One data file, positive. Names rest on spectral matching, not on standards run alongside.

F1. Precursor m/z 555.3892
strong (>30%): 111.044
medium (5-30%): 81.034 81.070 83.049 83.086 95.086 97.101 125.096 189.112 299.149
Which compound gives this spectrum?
The ion is C31H55O8+. Another ion of the same compound would help confirm this. Elutes at 446 s.

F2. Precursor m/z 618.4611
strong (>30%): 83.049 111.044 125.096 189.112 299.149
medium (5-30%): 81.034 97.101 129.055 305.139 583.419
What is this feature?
Main product ions: 299.149 C15H23O6+, 189.112 C9H17O4+, 111.044 C6H7O2+, 97.101 C7H13+, 83.049 C5H7O+, 81.034 C5H5O+. Likely formula C33H60O9 ([M+NH4]+, ion C33H64NO9+). Elutes at 468 s.

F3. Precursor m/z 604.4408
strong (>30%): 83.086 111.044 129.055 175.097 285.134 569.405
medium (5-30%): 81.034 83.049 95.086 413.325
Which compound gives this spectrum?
Assigned ions: 285.134 C14H21O6+, 175.097 C8H15O4+, 111.044 C6H7O2+, 83.086 C6H11+. Likely formula C32H58O9 ([M+NH4]+, ion C32H62NO9+). Elutes at 464 s.

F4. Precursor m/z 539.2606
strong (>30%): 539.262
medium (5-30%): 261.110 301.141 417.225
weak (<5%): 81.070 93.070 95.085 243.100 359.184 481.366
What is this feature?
Main product ions: 417.225 C22H34NaO6+, 301.141 C16H22NaO4+, 261.110 C13H18NaO4+. Likely formula C29H40O8 ([M+Na]+, ion C29H40NaO8+). Elutes at 428 s.

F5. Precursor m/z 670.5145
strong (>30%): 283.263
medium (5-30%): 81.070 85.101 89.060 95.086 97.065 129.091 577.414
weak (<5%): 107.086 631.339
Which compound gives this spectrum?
Assigned ions: 283.263 C18H35O2+, 129.091 C7H13O2+, 89.060 C4H9O2+. Likely formula C34H68O11 ([M+NH4]+, ion C34H72NO11+). Elutes at 450 s.
Candidates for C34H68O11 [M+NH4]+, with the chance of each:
- 0.51 CCCCCCCCCCCCCCCC(=O)OCCOCCOCCOCCOCCOCCOCCOCCOCCO
- 0.49 something else

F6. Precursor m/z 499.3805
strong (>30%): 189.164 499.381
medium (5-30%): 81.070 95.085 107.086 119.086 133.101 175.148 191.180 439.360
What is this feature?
Fragment formulas: 191.180 C14H23+, 189.164 C14H21+, 175.148 C13H19+. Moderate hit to Ursolic acid 3-acetate, C1(C)(C)C(OC(C)=O)CCC2(C)C1CCC1(C)C2CC=C2C3C(C)C(C)CCC3(C(=O)O)CCC21C; C32H50O4 as [M+H]+. The formula is firmer than the structure. Alternative with the same formula: Oleanolic acid 3-acetate (CC(=O)OC1CCC2(C)C(CCC3(C)C2CC=C2C4CC(C)(C)CCC4(C(=O)O)CCC23C)C1(C)C). Compound class: Lipids and lipid-like molecules / Prenol lipids. Elutes at 451 s.

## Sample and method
Source given for the study: Homo sapiens
Instrument: Q Exactive
Study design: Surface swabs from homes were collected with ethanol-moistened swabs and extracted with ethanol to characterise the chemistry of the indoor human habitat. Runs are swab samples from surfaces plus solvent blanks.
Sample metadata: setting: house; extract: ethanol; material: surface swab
Study: Homechem LCMS data
Repository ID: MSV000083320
